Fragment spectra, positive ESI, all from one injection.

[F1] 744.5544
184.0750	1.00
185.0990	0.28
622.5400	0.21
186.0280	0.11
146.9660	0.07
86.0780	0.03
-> Ion C41H79NO8P+, likely [M+H]+ of C41H78NO8P; structure open. Class: Glycerophospholipids. Retention 1444 s.
Peak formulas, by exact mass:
  184.0750: C12H10NO+
  622.5400: C38H72NO5+

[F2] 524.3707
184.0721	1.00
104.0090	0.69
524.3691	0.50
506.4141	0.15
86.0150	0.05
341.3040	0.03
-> Ion formula C26H55NO7P+; adduct and structure open. Class: Glycerophospholipids. Retention 1560 s.
Peak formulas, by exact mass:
  184.0721: C5H15NO4P+
  524.3691: C26H55NO7P+ (precursor)

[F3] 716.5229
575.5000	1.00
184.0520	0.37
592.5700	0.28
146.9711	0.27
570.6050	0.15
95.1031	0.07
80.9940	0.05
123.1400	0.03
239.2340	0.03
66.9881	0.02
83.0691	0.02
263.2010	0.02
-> phosphatidylethanolamine; PE 34:2; C39H74NO8P; [M+H]+. Retention 1518 s.
Peak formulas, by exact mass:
  146.9711: C3H2NO4P+•
  575.5000: C37H67O4+

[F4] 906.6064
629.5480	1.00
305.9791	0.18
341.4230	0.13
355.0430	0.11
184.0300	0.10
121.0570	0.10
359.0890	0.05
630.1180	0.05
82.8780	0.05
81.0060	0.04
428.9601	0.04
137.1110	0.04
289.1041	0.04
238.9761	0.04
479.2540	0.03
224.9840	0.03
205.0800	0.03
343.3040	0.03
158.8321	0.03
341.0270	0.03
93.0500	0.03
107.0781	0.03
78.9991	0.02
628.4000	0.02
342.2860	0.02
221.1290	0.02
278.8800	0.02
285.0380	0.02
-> Level 3: PI 38:3 | C47H85O13P | [M+NH4]+. Retention 1535 s.
Peak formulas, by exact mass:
  629.5480: C41H73O4+

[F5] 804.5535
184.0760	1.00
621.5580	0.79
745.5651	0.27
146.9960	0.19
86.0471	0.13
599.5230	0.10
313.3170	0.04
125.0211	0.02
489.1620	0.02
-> Ion C46H79NO8P+, likely [M+H]+ of C46H78NO8P; structure open. Class: Glycerophospholipids. Retention 1550 s.
Peak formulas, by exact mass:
  184.0760: C12H10NO+
  621.5580: C43H73O2+

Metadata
Source: Homo sapiens
MS platform: Orbitrap Eclipse
Method: MS/MS in quadrupole linear ion trap
Material: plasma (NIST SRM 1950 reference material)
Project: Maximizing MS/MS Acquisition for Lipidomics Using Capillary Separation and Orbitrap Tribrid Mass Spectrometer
Tags: lipidomics, nanoLC, tribrid instrument
